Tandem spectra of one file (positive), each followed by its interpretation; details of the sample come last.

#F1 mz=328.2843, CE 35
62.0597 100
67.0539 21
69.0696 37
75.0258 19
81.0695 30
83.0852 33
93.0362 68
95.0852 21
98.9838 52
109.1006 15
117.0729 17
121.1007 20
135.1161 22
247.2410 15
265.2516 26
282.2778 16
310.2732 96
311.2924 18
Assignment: Ion C19H38NO3+, likely [M+H]+ of C19H37NO3; structure open. Estimated probability 0.92. It comes off at 110 s.
Peak assignments: 310.2732: C19H36NO2+ loss of H2O; 282.2778: C18H36NO+ loss of CH2O2; 265.2516: C18H33O+ loss of CH5NO2; 247.2410: C18H31+ loss of CH7NO3; 135.1161: C10H15+ loss of C9H23NO3; 121.1007: C9H13+; 109.1006: C8H13+; 95.0852: C7H11+; 83.0852: C6H11+; 81.0695: C6H9+; 69.0696: C5H9+; 67.0539: C5H7+; 62.0597: C2H8NO+

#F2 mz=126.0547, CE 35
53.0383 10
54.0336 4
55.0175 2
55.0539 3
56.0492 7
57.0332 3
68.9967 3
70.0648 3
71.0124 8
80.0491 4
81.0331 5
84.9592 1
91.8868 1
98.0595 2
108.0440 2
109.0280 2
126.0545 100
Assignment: Ion C6H8NO2+, likely [M+H]+ of C6H7NO2; structure open. Estimated probability 0.99. It comes off at 119 s.
Chance of each structure for C6H7NO2 [M+H]+: 2-methyl-4H-1,4-oxazepin-5-one, CC1=CNC(=O)C=CO1, p=0.06; Cc1occc(=O)c1N (in silico), p=0.04; Cc1c(N)occc1=O (in silico), p=0.03; not listed, p=0.87
Peak assignments: 126.0545: precursor; 109.0280: C6H5O2+ loss of NH3; 108.0440: C6H6NO+ loss of H2O; 98.0595: C5H8NO+ loss of CO; 81.0331: C5H5O+ loss of CH3NO; 80.0491: C5H6N+ loss of CH2O2; 71.0124: C3H3O2+ loss of C3H5N; 70.0648: C4H8N+ loss of C2O2; 68.9967: C3HO2+ loss of C3H7N; 57.0332: C3H5O+ loss of C3H3NO; 56.0492: C3H6N+ loss of C3H2O2; 55.0539: C4H7+ loss of C2HNO2; 55.0175: C3H3O+ loss of C3H5NO; 54.0336: C3H4N+ loss of C3H4O2; 53.0383: C4H5+ loss of C2H3NO2

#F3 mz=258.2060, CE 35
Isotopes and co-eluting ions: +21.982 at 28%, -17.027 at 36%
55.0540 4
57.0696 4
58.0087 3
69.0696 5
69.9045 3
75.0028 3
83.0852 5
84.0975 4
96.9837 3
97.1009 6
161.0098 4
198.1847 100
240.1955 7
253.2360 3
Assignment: Ion C14H28NO3+, likely [M+H]+ of C14H27NO3; structure open. Estimated probability 0.97. It comes off at 120 s.
Chance of each structure for C14H27NO3 [M+H]+: 12-acetamidododecanoic acid, CC(=O)NCCCCCCCCCCCC(=O)O, p=0.16; not listed, p=0.84
Peak assignments: 240.1955: C14H26NO2+ loss of H2O; 198.1847: C12H24NO+ loss of C2H4O2; 97.1009: C7H13+ loss of C7H15NO3; 83.0852: C6H11+ loss of C8H17NO3; 69.0696: C5H9+ loss of C9H19NO3

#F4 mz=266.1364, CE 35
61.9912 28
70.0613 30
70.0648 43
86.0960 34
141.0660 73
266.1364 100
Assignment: The ion is C12H21NNaO4+. Another ion of the same compound would help confirm this. Estimated probability 0.98. It comes off at 136 s.
Peak assignments: 266.1364: precursor; 86.0960: C5H12N+ loss of C7H9NaO4; 70.0648: C4H8N+ loss of C8H13NaO4

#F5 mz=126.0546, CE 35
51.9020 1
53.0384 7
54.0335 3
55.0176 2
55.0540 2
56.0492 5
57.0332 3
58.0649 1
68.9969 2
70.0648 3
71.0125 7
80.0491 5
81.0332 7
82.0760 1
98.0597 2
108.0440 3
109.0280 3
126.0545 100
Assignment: Ion C6H8NO2+, likely [M+H]+ of C6H7NO2; structure open. Estimated probability 0.99. It comes off at 113 s.
Chance of each structure for C6H7NO2 [M+H]+: 2-methyl-4H-1,4-oxazepin-5-one, CC1=CNC(=O)C=CO1, p=0.06; Cc1occc(=O)c1N (in silico), p=0.04; Cc1c(N)occc1=O (in silico), p=0.03; not listed, p=0.87
Peak assignments: 126.0545: precursor; 109.0280: C6H5O2+ loss of NH3; 108.0440: C6H6NO+ loss of H2O; 98.0597: C5H8NO+ loss of CO; 81.0332: C5H5O+ loss of CH3NO; 80.0491: C5H6N+ loss of CH2O2; 71.0125: C3H3O2+ loss of C3H5N; 70.0648: C4H8N+ loss of C2O2; 68.9969: C3HO2+ loss of C3H7N; 57.0332: C3H5O+ loss of C3H3NO; 56.0492: C3H6N+ loss of C3H2O2; 55.0540: C4H7+ loss of C2HNO2; 55.0176: C3H3O+ loss of C3H5NO; 54.0335: C3H4N+ loss of C3H4O2; 53.0384: C4H5+ loss of C2H3NO2

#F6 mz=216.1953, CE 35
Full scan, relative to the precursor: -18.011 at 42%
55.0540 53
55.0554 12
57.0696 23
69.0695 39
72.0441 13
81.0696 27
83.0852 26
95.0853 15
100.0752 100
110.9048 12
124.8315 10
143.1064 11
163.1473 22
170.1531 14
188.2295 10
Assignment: The ion is C12H26NO2+. Estimated probability 1.00. It comes off at 124 s.
Peak assignments: 170.1531: C10H20NO+ loss of C2H6O; 163.1473: C12H19+ loss of 2 H2O + NH3; 143.1064: C8H15O2+ loss of C4H11N; 95.0853: C7H11+ loss of C5H15NO2; 83.0852: C6H11+ loss of C6H15NO2; 81.0696: C6H9+ loss of C6H17NO2; 69.0695: C5H9+ loss of C7H17NO2; 57.0696: C4H9+ loss of C8H17NO2; 55.0540: C4H7+ loss of C8H19NO2

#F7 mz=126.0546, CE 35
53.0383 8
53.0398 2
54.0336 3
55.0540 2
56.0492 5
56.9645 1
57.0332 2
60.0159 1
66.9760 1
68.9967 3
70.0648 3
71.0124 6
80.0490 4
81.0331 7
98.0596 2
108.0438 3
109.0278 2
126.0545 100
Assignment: Ion C6H8NO2+, likely [M+H]+ of C6H7NO2; structure open. Estimated probability 0.99. It comes off at 122 s.
Chance of each structure for C6H7NO2 [M+H]+: 2-methyl-4H-1,4-oxazepin-5-one, CC1=CNC(=O)C=CO1, p=0.06; Cc1occc(=O)c1N (in silico), p=0.04; Cc1c(N)occc1=O (in silico), p=0.03; not listed, p=0.87
Peak assignments: 126.0545: precursor; 109.0278: C6H5O2+ loss of NH3; 108.0438: C6H6NO+ loss of H2O; 98.0596: C5H8NO+ loss of CO; 81.0331: C5H5O+ loss of CH3NO; 80.0490: C5H6N+ loss of CH2O2; 71.0124: C3H3O2+ loss of C3H5N; 70.0648: C4H8N+ loss of C2O2; 68.9967: C3HO2+ loss of C3H7N; 57.0332: C3H5O+ loss of C3H3NO; 56.0492: C3H6N+ loss of C3H2O2; 55.0540: C4H7+ loss of C2HNO2; 54.0336: C3H4N+ loss of C3H4O2; 53.0383: C4H5+ loss of C2H3NO2

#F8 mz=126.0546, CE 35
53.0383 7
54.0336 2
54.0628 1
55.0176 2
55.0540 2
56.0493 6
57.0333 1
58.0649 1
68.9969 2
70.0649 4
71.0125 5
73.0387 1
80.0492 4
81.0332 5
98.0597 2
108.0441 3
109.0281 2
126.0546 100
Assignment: Ion C6H8NO2+, likely [M+H]+ of C6H7NO2; structure open. Estimated probability 0.99. It comes off at 116 s.
Chance of each structure for C6H7NO2 [M+H]+: 2-methyl-4H-1,4-oxazepin-5-one, CC1=CNC(=O)C=CO1, p=0.06; Cc1occc(=O)c1N (in silico), p=0.04; Cc1c(N)occc1=O (in silico), p=0.03; not listed, p=0.87
Peak assignments: 126.0546: precursor; 109.0281: C6H5O2+ loss of NH3; 108.0441: C6H6NO+ loss of H2O; 98.0597: C5H8NO+ loss of CO; 81.0332: C5H5O+ loss of CH3NO; 80.0492: C5H6N+ loss of CH2O2; 71.0125: C3H3O2+ loss of C3H5N; 70.0649: C4H8N+ loss of C2O2; 68.9969: C3HO2+ loss of C3H7N; 57.0333: C3H5O+ loss of C3H3NO; 56.0493: C3H6N+ loss of C3H2O2; 55.0540: C4H7+ loss of C2HNO2; 55.0176: C3H3O+ loss of C3H5NO; 54.0336: C3H4N+ loss of C3H4O2; 53.0383: C4H5+ loss of C2H3NO2

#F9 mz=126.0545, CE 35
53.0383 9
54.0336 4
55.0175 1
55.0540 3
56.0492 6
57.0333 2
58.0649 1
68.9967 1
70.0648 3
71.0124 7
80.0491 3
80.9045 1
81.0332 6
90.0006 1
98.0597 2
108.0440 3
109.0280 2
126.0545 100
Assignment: Ion C6H8NO2+, likely [M+H]+ of C6H7NO2; structure open. Estimated probability 0.99. It comes off at 110 s.
Chance of each structure for C6H7NO2 [M+H]+: 2-methyl-4H-1,4-oxazepin-5-one, CC1=CNC(=O)C=CO1, p=0.06; Cc1occc(=O)c1N (in silico), p=0.04; Cc1c(N)occc1=O (in silico), p=0.03; not listed, p=0.87
Peak assignments: 126.0545: precursor; 109.0280: C6H5O2+ loss of NH3; 108.0440: C6H6NO+ loss of H2O; 98.0597: C5H8NO+ loss of CO; 81.0332: C5H5O+ loss of CH3NO; 80.0491: C5H6N+ loss of CH2O2; 71.0124: C3H3O2+ loss of C3H5N; 70.0648: C4H8N+ loss of C2O2; 68.9967: C3HO2+ loss of C3H7N; 57.0333: C3H5O+ loss of C3H3NO; 56.0492: C3H6N+ loss of C3H2O2; 55.0540: C4H7+ loss of C2HNO2; 55.0175: C3H3O+ loss of C3H5NO; 54.0336: C3H4N+ loss of C3H4O2; 53.0383: C4H5+ loss of C2H3NO2

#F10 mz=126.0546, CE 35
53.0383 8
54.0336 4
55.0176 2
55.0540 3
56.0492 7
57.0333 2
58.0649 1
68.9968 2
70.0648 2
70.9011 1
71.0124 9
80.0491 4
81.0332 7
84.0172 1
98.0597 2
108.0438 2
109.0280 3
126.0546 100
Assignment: Ion C6H8NO2+, likely [M+H]+ of C6H7NO2; structure open. Estimated probability 0.99. It comes off at 128 s.
Chance of each structure for C6H7NO2 [M+H]+: 2-methyl-4H-1,4-oxazepin-5-one, CC1=CNC(=O)C=CO1, p=0.06; Cc1occc(=O)c1N (in silico), p=0.04; Cc1c(N)occc1=O (in silico), p=0.03; not listed, p=0.87
Peak assignments: 126.0546: precursor; 109.0280: C6H5O2+ loss of NH3; 108.0438: C6H6NO+ loss of H2O; 98.0597: C5H8NO+ loss of CO; 81.0332: C5H5O+ loss of CH3NO; 80.0491: C5H6N+ loss of CH2O2; 71.0124: C3H3O2+ loss of C3H5N; 70.0648: C4H8N+ loss of C2O2; 68.9968: C3HO2+ loss of C3H7N; 57.0333: C3H5O+ loss of C3H3NO; 56.0492: C3H6N+ loss of C3H2O2; 55.0540: C4H7+ loss of C2HNO2; 55.0176: C3H3O+ loss of C3H5NO; 54.0336: C3H4N+ loss of C3H4O2; 53.0383: C4H5+ loss of C2H3NO2

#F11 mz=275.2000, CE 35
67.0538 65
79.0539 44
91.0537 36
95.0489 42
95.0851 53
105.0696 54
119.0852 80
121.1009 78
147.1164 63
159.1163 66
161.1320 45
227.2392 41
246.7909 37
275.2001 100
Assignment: The ion is C18H27O2+. Estimated probability 1.00. It comes off at 111 s.
Peak assignments: 275.2001: precursor; 161.1320: C12H17+ loss of C6H10O2; 159.1163: C12H15+ loss of C6H12O2; 147.1164: C11H15+ loss of C7H12O2; 121.1009: C9H13+ loss of C9H14O2; 119.0852: C9H11+ loss of C9H16O2; 105.0696: C8H9+ loss of C10H18O2; 95.0851: C7H11+ loss of C11H16O2; 95.0489: C6H7O+ loss of C12H20O; 91.0537: C7H7+ loss of C11H20O2; 79.0539: C6H7+ loss of C12H20O2; 67.0538: C5H7+

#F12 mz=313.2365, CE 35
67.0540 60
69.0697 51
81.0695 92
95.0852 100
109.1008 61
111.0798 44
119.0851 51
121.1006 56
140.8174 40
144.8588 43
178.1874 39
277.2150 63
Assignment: The ion is C18H33O4+. Estimated probability 1.00. It comes off at 121 s.
Peak assignments: 277.2150: C18H29O2+ loss of 2 H2O; 121.1006: C9H13+ loss of C9H20O4; 119.0851: C9H11+ loss of C9H22O4; 111.0798: C7H11O+; 109.1008: C8H13+; 95.0852: C7H11+; 81.0695: C6H9+; 69.0697: C5H9+; 67.0540: C5H7+

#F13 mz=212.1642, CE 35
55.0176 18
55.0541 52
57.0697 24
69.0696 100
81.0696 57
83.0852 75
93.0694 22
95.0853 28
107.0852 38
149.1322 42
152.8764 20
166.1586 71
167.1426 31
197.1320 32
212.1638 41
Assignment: The ion is C12H22NO2+. Estimated probability 1.00. It comes off at 124 s.
Peak assignments: 212.1638: precursor; 167.1426: C11H19O+ loss of CH3NO; 166.1586: C11H20N+ loss of CH2O2; 149.1322: C11H17+ loss of CH5NO2; 107.0852: C8H11+ loss of C4H11NO2; 95.0853: C7H11+ loss of C5H11NO2; 93.0694: C7H9+ loss of C5H13NO2; 83.0852: C6H11+ loss of C6H11NO2; 81.0696: C6H9+ loss of C6H13NO2; 69.0696: C5H9+ loss of C7H13NO2; 57.0697: C4H9+ loss of C8H13NO2; 55.0541: C4H7+ loss of C8H15NO2; 55.0176: C3H3O+ loss of C9H19NO

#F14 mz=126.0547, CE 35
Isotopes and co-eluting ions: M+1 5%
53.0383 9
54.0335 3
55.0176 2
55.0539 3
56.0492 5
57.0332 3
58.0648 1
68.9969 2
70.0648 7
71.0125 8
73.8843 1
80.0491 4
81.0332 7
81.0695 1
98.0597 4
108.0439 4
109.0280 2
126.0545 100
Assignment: The ion is C6H8NO2+. Estimated probability 1.00. It comes off at 132 s.
Peak assignments: 126.0545: precursor; 109.0280: C6H5O2+ loss of NH3; 108.0439: C6H6NO+ loss of H2O; 98.0597: C5H8NO+ loss of CO; 81.0332: C5H5O+ loss of CH3NO; 80.0491: C5H6N+ loss of CH2O2; 71.0125: C3H3O2+ loss of C3H5N; 70.0648: C4H8N+ loss of C2O2; 68.9969: C3HO2+ loss of C3H7N; 57.0332: C3H5O+ loss of C3H3NO; 56.0492: C3H6N+ loss of C3H2O2; 55.0539: C4H7+ loss of C2HNO2; 55.0176: C3H3O+ loss of C3H5NO; 54.0335: C3H4N+ loss of C3H4O2; 53.0383: C4H5+ loss of C2H3NO2

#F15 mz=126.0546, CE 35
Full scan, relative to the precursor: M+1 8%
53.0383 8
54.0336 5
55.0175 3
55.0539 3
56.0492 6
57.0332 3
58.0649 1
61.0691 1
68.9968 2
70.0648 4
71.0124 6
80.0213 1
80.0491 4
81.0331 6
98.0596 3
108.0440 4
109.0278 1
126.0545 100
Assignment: The ion is C6H8NO2+. Estimated probability 1.00. It comes off at 135 s.
Peak assignments: 126.0545: precursor; 109.0278: C6H5O2+ loss of NH3; 108.0440: C6H6NO+ loss of H2O; 98.0596: C5H8NO+ loss of CO; 81.0331: C5H5O+ loss of CH3NO; 80.0491: C5H6N+ loss of CH2O2; 71.0124: C3H3O2+ loss of C3H5N; 70.0648: C4H8N+ loss of C2O2; 68.9968: C3HO2+ loss of C3H7N; 57.0332: C3H5O+ loss of C3H3NO; 56.0492: C3H6N+ loss of C3H2O2; 55.0539: C4H7+ loss of C2HNO2; 55.0175: C3H3O+ loss of C3H5NO; 54.0336: C3H4N+ loss of C3H4O2; 53.0383: C4H5+ loss of C2H3NO2

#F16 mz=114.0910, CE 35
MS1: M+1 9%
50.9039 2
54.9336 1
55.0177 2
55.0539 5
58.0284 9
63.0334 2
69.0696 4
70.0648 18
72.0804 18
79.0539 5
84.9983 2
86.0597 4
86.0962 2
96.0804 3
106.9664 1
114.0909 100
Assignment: The ion is C6H12NO+. Estimated probability 1.00. It comes off at 136 s.
Peak assignments: 114.0909: precursor; 96.0804: C6H10N+ loss of H2O; 86.0962: C5H12N+ loss of CO; 86.0597: C4H8NO+ loss of C2H4; 79.0539: C6H7+ loss of H2O + NH3; 72.0804: C4H10N+ loss of C2H2O; 70.0648: C4H8N+ loss of C2H4O; 69.0696: C5H9+ loss of CH3NO; 58.0284: C2H4NO+ loss of C4H8; 55.0539: C4H7+ loss of C2H5NO; 55.0177: C3H3O+ loss of C3H9N

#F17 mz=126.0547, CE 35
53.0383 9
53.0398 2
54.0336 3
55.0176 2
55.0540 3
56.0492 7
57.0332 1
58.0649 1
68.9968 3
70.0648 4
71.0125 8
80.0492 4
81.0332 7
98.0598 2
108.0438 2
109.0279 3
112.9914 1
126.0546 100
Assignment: Ion C6H8NO2+, likely [M+H]+ of C6H7NO2; structure open. Estimated probability 0.99. It comes off at 125 s.
Chance of each structure for C6H7NO2 [M+H]+: 2-methyl-4H-1,4-oxazepin-5-one, CC1=CNC(=O)C=CO1, p=0.06; Cc1occc(=O)c1N (in silico), p=0.04; Cc1c(N)occc1=O (in silico), p=0.03; not listed, p=0.87
Peak assignments: 126.0546: precursor; 109.0279: C6H5O2+ loss of NH3; 108.0438: C6H6NO+ loss of H2O; 98.0598: C5H8NO+ loss of CO; 81.0332: C5H5O+ loss of CH3NO; 80.0492: C5H6N+ loss of CH2O2; 71.0125: C3H3O2+ loss of C3H5N; 70.0648: C4H8N+ loss of C2O2; 68.9968: C3HO2+ loss of C3H7N; 57.0332: C3H5O+ loss of C3H3NO; 56.0492: C3H6N+ loss of C3H2O2; 55.0540: C4H7+ loss of C2HNO2; 55.0176: C3H3O+ loss of C3H5NO; 54.0336: C3H4N+ loss of C3H4O2; 53.0383: C4H5+ loss of C2H3NO2

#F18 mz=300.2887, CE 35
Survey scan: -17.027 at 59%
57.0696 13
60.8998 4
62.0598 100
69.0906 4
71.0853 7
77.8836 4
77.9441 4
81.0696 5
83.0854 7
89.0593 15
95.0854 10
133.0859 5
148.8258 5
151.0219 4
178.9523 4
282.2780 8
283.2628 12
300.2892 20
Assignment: Putatively Palmitoylethanolamide (C18H37NO2, [M+H]+): CCCCCCCCCCCCCCCC(=O)NCCO Branching and double-bond position are not determined by this spectrum. Belongs to Organic acids and derivatives > Carboximidic acids and derivatives. It comes off at 110 s.
Peak assignments: 300.2892: precursor; 283.2628: C18H35O2+ loss of NH3; 282.2780: C18H36NO+ loss of H2O; 95.0854: C7H11+; 83.0854: C6H11+; 81.0696: C6H9+; 71.0853: C5H11+; 62.0598: C2H8NO+; 57.0696: C4H9+

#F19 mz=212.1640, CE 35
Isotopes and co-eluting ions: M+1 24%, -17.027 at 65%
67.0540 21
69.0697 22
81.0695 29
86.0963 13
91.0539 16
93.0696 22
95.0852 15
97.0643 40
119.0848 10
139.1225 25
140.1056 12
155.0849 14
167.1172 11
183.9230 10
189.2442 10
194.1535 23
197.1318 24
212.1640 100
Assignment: The ion is C12H22NO2+. Estimated probability 0.96. It comes off at 131 s.
Peak assignments: 212.1640: precursor; 194.1535: C12H20NO+ loss of H2O; 140.1056: C8H14NO+ loss of C4H8O; 119.0848: C9H11+ loss of C3H11NO2; 97.0643: C6H9O+ loss of C6H13NO; 95.0852: C7H11+ loss of C5H11NO2; 93.0696: C7H9+ loss of C5H13NO2; 91.0539: C7H7+ loss of C5H15NO2; 86.0963: C5H12N+ loss of C7H10O2; 81.0695: C6H9+ loss of C6H13NO2; 69.0697: C5H9+ loss of C7H13NO2; 67.0540: C5H7+ loss of C7H15NO2

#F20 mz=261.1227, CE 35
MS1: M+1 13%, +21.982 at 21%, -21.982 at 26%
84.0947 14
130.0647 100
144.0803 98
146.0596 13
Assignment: The ion is C14H17N2O3+. Estimated probability 0.93. It comes off at 135 s.
Peak assignments: 146.0596: C9H8NO+ loss of C5H9NO2; 144.0803: C10H10N+ loss of C4H7NO3; 130.0647: C9H8N+ loss of C5H9NO3

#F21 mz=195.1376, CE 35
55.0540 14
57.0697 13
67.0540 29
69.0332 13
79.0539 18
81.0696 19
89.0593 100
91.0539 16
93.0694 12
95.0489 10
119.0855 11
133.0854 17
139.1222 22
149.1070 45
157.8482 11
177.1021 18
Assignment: Ion C12H19O2+, likely [M+H]+ of C12H18O2; structure open. Estimated probability 0.96. It comes off at 133 s.
Peak assignments: 119.0855: C9H11+ loss of C3H8O2; 95.0489: C6H7O+ loss of C6H12O; 93.0694: C7H9+ loss of C5H10O2; 91.0539: C7H7+ loss of C5H12O2; 81.0696: C6H9+ loss of C6H10O2; 79.0539: C6H7+ loss of C6H12O2; 69.0332: C4H5O+ loss of C8H14O; 67.0540: C5H7+ loss of C7H12O2; 57.0697: C4H9+ loss of C8H10O2; 55.0540: C4H7+ loss of C8H12O2

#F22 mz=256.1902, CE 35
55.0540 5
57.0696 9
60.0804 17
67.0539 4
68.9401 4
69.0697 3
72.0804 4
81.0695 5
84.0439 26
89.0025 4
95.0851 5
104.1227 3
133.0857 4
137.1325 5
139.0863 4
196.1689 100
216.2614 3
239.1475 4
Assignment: The ion is C14H26NO3+. Likely class: Carboxylic acids and derivatives. Estimated probability 0.98. It comes off at 137 s.
Peak assignments: 196.1689: C12H22NO+ loss of C2H4O2; 137.1325: C10H17+ loss of C4H9NO3; 95.0851: C7H11+ loss of C7H15NO3; 84.0439: C4H6NO+ loss of C10H20O2; 81.0695: C6H9+ loss of C8H17NO3; 72.0804: C4H10N+ loss of C10H16O3; 60.0804: C3H10N+ loss of C11H16O3; 57.0696: C4H9+ loss of C10H17NO3; 55.0540: C4H7+

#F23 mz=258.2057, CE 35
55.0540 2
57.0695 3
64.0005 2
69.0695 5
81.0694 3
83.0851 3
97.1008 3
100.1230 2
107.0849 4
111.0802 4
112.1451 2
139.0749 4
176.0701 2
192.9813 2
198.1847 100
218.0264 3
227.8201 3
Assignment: Ion C14H28NO3+, likely [M+H]+ of C14H27NO3; structure open. Estimated probability 0.97. It comes off at 114 s.
Chance of each structure for C14H27NO3 [M+H]+: 12-acetamidododecanoic acid, CC(=O)NCCCCCCCCCCCC(=O)O, p=0.16; not listed, p=0.84
Peak assignments: 198.1847: C12H24NO+ loss of C2H4O2; 69.0695: C5H9+ loss of C9H19NO3

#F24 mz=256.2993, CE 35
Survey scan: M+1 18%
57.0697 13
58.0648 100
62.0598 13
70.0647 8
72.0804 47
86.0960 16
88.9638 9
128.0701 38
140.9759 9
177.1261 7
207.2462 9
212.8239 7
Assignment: The ion is C17H38N+. Likely class: Organonitrogen compounds. Estimated probability 1.00. It comes off at 137 s.
Chance of each structure: Trimethyltetradecylammonium, CCCCCCCCCCCCCC[N+](C)(C)C as [M]+, p=0.25; N,N-dimethylpentadecan-1-amine, CCCCCCCCCCCCCCCN(C)C as [M+H]+, p=0.03; not listed, p=0.72
Peak assignments: 86.0960: C5H12N+ loss of C12H26; 72.0804: C4H10N+ loss of C13H28; 58.0648: C3H8N+ loss of C14H30; 57.0697: C4H9+ loss of C13H29N

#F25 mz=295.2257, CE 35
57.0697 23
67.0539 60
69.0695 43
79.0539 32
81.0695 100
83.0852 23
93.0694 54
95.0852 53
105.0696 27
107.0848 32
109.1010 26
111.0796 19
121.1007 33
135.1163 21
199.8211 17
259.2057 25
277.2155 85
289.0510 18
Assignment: The ion is C18H31O3+. Estimated probability 1.00. It comes off at 113 s.
Peak assignments: 277.2155: C18H29O2+ loss of H2O; 259.2057: C18H27O+ loss of 2 H2O; 135.1163: C10H15+ loss of C8H16O3; 121.1007: C9H13+ loss of C9H18O3; 111.0796: C7H11O+ loss of C11H20O2; 109.1010: C8H13+ loss of C10H18O3; 107.0848: C8H11+ loss of C10H20O3; 105.0696: C8H9+ loss of C10H22O3; 95.0852: C7H11+; 93.0694: C7H9+; 83.0852: C6H11+; 81.0695: C6H9+; 79.0539: C6H7+; 69.0695: C5H9+; 67.0539: C5H7+; 57.0697: C4H9+

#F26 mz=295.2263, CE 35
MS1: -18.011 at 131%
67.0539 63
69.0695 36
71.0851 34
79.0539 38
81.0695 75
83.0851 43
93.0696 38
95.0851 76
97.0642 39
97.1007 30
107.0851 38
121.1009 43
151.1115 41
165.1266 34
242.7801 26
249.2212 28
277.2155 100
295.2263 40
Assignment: The ion is C18H31O3+. Estimated probability 1.00. It comes off at 116 s.
Peak assignments: 295.2263: precursor; 277.2155: C18H29O2+ loss of H2O; 249.2212: C17H29O+ loss of CH2O2; 165.1266: C11H17O+ loss of C7H14O2; 151.1115: C10H15O+ loss of C8H16O2; 121.1009: C9H13+ loss of C9H18O3; 107.0851: C8H11+ loss of C10H20O3; 97.1007: C7H13+ loss of C11H18O3; 97.0642: C6H9O+ loss of C12H22O2; 95.0851: C7H11+; 93.0696: C7H9+; 83.0851: C6H11+; 81.0695: C6H9+; 79.0539: C6H7+; 71.0851: C5H11+; 69.0695: C5H9+; 67.0539: C5H7+

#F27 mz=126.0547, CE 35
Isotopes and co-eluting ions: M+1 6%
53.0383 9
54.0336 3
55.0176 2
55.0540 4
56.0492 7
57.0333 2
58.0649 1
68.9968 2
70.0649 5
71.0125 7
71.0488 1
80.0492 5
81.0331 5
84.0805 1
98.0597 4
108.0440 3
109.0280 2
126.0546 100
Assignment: The ion is C6H8NO2+. May be an in-source fragment. Estimated probability 1.00. It comes off at 138 s.
Peak assignments: 126.0546: precursor; 109.0280: C6H5O2+ loss of NH3; 108.0440: C6H6NO+ loss of H2O; 98.0597: C5H8NO+ loss of CO; 81.0331: C5H5O+ loss of CH3NO; 80.0492: C5H6N+ loss of CH2O2; 71.0488: C4H7O+ loss of C2HNO; 71.0125: C3H3O2+ loss of C3H5N; 70.0649: C4H8N+ loss of C2O2; 68.9968: C3HO2+ loss of C3H7N; 57.0333: C3H5O+ loss of C3H3NO; 56.0492: C3H6N+ loss of C3H2O2; 55.0540: C4H7+ loss of C2HNO2; 55.0176: C3H3O+ loss of C3H5NO; 54.0336: C3H4N+ loss of C3H4O2; 53.0383: C4H5+ loss of C2H3NO2

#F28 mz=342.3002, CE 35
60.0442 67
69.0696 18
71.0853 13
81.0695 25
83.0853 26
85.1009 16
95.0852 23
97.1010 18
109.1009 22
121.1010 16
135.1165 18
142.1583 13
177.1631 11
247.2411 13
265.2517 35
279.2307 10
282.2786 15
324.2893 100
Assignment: Ion C20H40NO3+, likely [M+H]+ of C20H39NO3; structure open. Estimated probability 0.96. It comes off at 111 s.
Peak assignments: 324.2893: C20H38NO2+ loss of H2O; 282.2786: C18H36NO+ loss of C2H4O2; 279.2307: C18H31O2+ loss of C2H9NO; 265.2517: C18H33O+ loss of C2H7NO2; 247.2411: C18H31+ loss of C2H9NO3; 177.1631: C13H21+ loss of C7H19NO3; 142.1583: C9H20N+; 135.1165: C10H15+; 121.1010: C9H13+; 109.1009: C8H13+; 97.1010: C7H13+; 95.0852: C7H11+; 85.1009: C6H13+; 83.0853: C6H11+; 81.0695: C6H9+; 71.0853: C5H11+; 69.0696: C5H9+; 60.0442: C2H6NO+

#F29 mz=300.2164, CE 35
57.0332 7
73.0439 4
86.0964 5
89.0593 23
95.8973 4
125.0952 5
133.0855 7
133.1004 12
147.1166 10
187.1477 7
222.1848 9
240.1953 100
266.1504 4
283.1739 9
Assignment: The ion is C16H30NO4+. Estimated probability 1.00. It comes off at 122 s.
Peak assignments: 240.1953: C14H26NO2+ loss of C2H4O2; 222.1848: C14H24NO+ loss of C2H6O3; 187.1477: C14H19+ loss of C2H11NO4; 147.1166: C11H15+ loss of C5H15NO4; 133.1004: C10H13+ loss of C6H17NO4; 125.0952: C8H13O+ loss of C8H17NO3; 86.0964: C5H12N+; 57.0332: C3H5O+

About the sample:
Source: Homo sapiens
MS platform: Obitrap ID-X Tribrid
Time: 790 days post-mortem
Method: HILIC, positive ESI, metabolomics
Clinical group: deceased body donor
Material: tibial bone
Decomposition stage: Skeletonised
Dataset: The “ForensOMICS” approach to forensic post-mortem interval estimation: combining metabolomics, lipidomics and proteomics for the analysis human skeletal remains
